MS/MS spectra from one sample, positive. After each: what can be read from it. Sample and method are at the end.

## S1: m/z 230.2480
83.0858 = 2% C6H11+, 97.1012 = 2% C7H13+, 111.0438 = 1%, 135.0804 = 1%, 153.0547 = 3%, 163.0750 = 1%, 181.0497 = 1%, 184.0760 = 1%, 195.1016 = 1%, 202.1233 = 1%, 212.1084 = 1%, 212.2375 = 43% C14H30N+ loss of H2O, 213.0764 = 1%, 230.2482 = 100% C14H32NO+ (precursor)
Call: Likely formula C14H31NO ([M+H]+, ion C14H32NO+). Confidence 0.98. Retention 378 s.

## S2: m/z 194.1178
79.0546 = 2% C6H7+, 81.0701 = 3% C6H9+, 91.0544 = 1% C7H7+, 93.0701 = 3% C7H9+, 95.0857 = 3% C7H11+ loss of C4H5NO2, 96.0446 = 2%, 96.0809 = 3% C6H10N+ loss of C5H6O2, 97.1014 = 22% C7H13+ loss of C4H3NO2, 98.0602 = 13% C5H8NO+ loss of C6H8O, 105.0703 = 1% C8H9+ loss of C3H7NO2, 106.0734 = 1%, 107.0858 = 6% C8H11+ loss of C3H5NO2, 109.0650 = 4% C7H9O+ loss of C4H7NO, 110.0604 = 5% C6H8NO+ loss of C5H8O, 121.1014 = 4% C9H13+ loss of C2H3NO2, 123.1170 = 2%, 124.0760 = 5% C7H10NO+ loss of C4H6O, 124.1123 = 33% C8H14N+ loss of C3H2O2, 134.1049 = 2%, 135.0442 = 3%, 138.1280 = 54% C9H16N+ loss of C2O2, 148.1105 = 1%, 149.0964 = 2%, 152.1072 = 28% C9H14NO+ loss of C2H2O, 153.0911 = 2%, 162.0542 = 2%, 166.1229 = 40% C10H16NO+ loss of CO, 194.1178 = 100% C11H16NO2+ (precursor)
Call: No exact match. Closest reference: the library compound, CC1(C)C2CCC1(C(=O)O)C(=O)C2 ([M+H-H2O]+ 165.0910), shifted by +29.0265 (+CH3N). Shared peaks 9, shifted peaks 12. That gives C11H16NO2+. The formula is firmer than the structure. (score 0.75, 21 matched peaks). Retention 391 s.

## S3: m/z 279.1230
83.0493 = 14% C5H7O+, 93.0700 = 9% C7H9+, 97.0649 = 26% C6H9O+, 125.0598 = 8% C7H9O2+, 137.0598 = 10% C8H9O2+, 139.0389 = 7% C7H7O3+, 141.0547 = 56% C7H9O3+, 145.1013 = 6% C11H13+, 149.0598 = 27% C9H9O2+, 153.0547 = 7% C8H9O3+, 159.1169 = 18% C12H15+, 165.0548 = 16% C9H9O3+, 167.0705 = 11% C9H11O3+, 173.0962 = 11% C12H13O+, 187.1118 = 20% C13H15O+ loss of C2H4O4, 189.0911 = 7% C12H13O2+ loss of C3H6O3, 193.0497 = 34% C10H9O4+ loss of C5H10O, 201.0910 = 12% C13H13O2+ loss of C2H6O3, 205.0862 = 9% C12H13O3+ loss of C3H6O2, 205.1224 = 16% C13H17O2+ loss of C2H2O3, 215.1070 = 88% C14H15O2+ loss of CH2O2 + H2O, 219.1017 = 10% C13H15O3+ loss of C2H4O2, 225.0913 = 8% C15H13O2+ loss of 3 H2O, 233.1174 = 71% C14H17O3+ loss of CH2O2, 243.1019 = 69% C15H15O3+ loss of 2 H2O, 261.1123 = 100% C15H17O4+ loss of H2O, 261.1473 = 8%, 279.1228 = 40% C15H19O5+ (precursor)
Call: The ion is C15H19O5+. Confidence 1.00. Retention 385 s.

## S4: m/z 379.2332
75.0444 = 5% C3H7O2+, 95.0493 = 4% C6H7O+, 97.0649 = 4%, 99.0807 = 4% C6H11O+, 107.0857 = 4% C8H11+, 108.0810 = 4%, 113.0599 = 100% C6H9O2+, 115.0756 = 8% C6H11O2+, 131.0707 = 5% C6H11O3+, 133.0863 = 4% C6H13O3+, 150.0918 = 3%, 157.1017 = 3%, 173.1177 = 4%, 182.1179 = 15%, 222.0764 = 3%, 255.1127 = 5%, 255.1388 = 3%, 269.1542 = 3%, 283.1079 = 9%, 287.1382 = 6%, 297.1493 = 3%, 315.1317 = 4%, 315.1607 = 5%, 333.1709 = 4%, 343.1548 = 4%, 347.1597 = 5%, 361.1658 = 6%, 361.2489 = 18%
Call: The ion is C18H35O8+. This ion alone may not settle the call. Confidence 0.92. Retention 388 s.

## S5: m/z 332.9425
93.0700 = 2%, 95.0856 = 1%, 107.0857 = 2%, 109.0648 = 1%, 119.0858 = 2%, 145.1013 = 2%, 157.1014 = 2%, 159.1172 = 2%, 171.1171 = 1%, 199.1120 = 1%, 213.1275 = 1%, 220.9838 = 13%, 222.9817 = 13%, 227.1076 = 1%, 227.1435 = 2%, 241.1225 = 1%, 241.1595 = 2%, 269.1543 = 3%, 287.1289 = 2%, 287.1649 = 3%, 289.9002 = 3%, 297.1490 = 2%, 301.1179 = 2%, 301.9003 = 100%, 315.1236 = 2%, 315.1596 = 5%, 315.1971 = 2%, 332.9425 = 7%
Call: No confident match or formula. Retention 392 s.

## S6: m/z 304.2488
81.0702 = 4%, 88.0759 = 48% C4H10NO+, 93.0702 = 3%, 95.0857 = 3%, 97.0651 = 3%, 106.0865 = 100% C4H12NO2+, 107.0855 = 3%, 109.1011 = 2%, 111.0444 = 2%, 121.1013 = 4%, 129.0910 = 2%, 135.0446 = 2%, 149.1329 = 4% C11H17+, 163.1486 = 3%, 167.1073 = 2%, 177.0915 = 2%, 209.1175 = 2%, 225.1853 = 9% C14H25O2+ loss of C2H9NO2, 230.1178 = 3%, 237.1131 = 3%, 244.1369 = 2%, 258.1519 = 3%, 263.1271 = 2%, 268.2281 = 3%, 272.1292 = 3%, 286.1488 = 3%, 286.1846 = 4%, 286.2384 = 46% C16H32NO3+ loss of H2O
Call: Likely formula C16H33NO4 ([M+H]+, ion C16H34NO4+). Confidence 0.97. Retention 405 s.
Structure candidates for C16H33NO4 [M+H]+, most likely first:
- O=C(CCCCCCCCCCCO)N(CCO)CCO (in silico) (0.11)
- O=C(CCCCCCCCCCCO)OCCNCCO (in silico) (0.03)
- other (0.86)

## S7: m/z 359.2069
81.0701 = 8% C6H9+, 89.0599 = 51% C4H9O2+, 91.0544 = 9% C7H7+, 93.0701 = 25% C7H9+, 95.0493 = 11% C6H7O+, 95.0859 = 8% C7H11+, 105.0701 = 5% C8H9+, 107.0856 = 6% C8H11+, 109.1013 = 5% C8H13+, 119.0859 = 7% C9H11+, 121.0650 = 100% C8H9O+, 121.1011 = 5% C9H13+, 123.0806 = 5% C8H11O+, 133.0862 = 24% C6H13O3+, 145.1014 = 6% C11H13+, 147.0807 = 9% C10H11O+, 149.0965 = 5% C10H13O+, 157.1016 = 5% C12H13+, 160.9737 = 10%, 161.0963 = 5% C11H13O+, 165.0913 = 35% C10H13O2+, 209.1173 = 7% C12H17O3+, 238.2169 = 25%, 256.2276 = 49%, 295.1698 = 5%, 313.1811 = 6%, 341.1401 = 6%, 341.1768 = 9%
Call: Likely formula C18H30O7 ([M+H]+, ion C18H31O7+). Confidence 0.94. Retention 395 s.
Structure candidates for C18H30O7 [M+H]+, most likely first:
- OCCOCCOCCOCCOCCOCCOc1ccccc1 (0.44)
- O=C1CCC2C1CC1OCCOCCOCCOCCOCCOC12 (0.03)
- other (0.53)

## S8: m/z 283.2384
81.0701 = 9% C6H9+, 89.0599 = 4%, 95.0857 = 10% C7H11+, 107.0857 = 10% C8H11+, 119.0857 = 4% C9H11+, 121.1013 = 4% C9H13+, 123.0805 = 4% C8H11O+, 125.0963 = 19% C8H13O+, 135.0804 = 4% C9H11O+, 137.1327 = 49% C10H17+, 139.0756 = 6% C8H11O2+, 145.1014 = 6% C11H13+, 154.1592 = 17% C10H20N+, 159.1172 = 4%, 181.1224 = 5% C11H17O2+, 187.1121 = 5%, 191.1067 = 6%, 205.1226 = 7%, 210.1855 = 58% C13H24NO+ loss of C3H7NO, 219.1024 = 4%, 219.1381 = 7%, 223.1327 = 11%, 227.2122 = 33% C13H27N2O+ loss of C3H4O, 247.1333 = 5%, 247.1697 = 4%, 265.1448 = 6%, 265.2274 = 11% C16H29N2O+ loss of H2O, 283.2384 = 100% C16H31N2O2+ (precursor)
Call: The ion is C16H31N2O2+. Confidence 0.93. Retention 398 s.

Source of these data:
Source given for the study: environmental samples
MS platform: Q Exactive
Study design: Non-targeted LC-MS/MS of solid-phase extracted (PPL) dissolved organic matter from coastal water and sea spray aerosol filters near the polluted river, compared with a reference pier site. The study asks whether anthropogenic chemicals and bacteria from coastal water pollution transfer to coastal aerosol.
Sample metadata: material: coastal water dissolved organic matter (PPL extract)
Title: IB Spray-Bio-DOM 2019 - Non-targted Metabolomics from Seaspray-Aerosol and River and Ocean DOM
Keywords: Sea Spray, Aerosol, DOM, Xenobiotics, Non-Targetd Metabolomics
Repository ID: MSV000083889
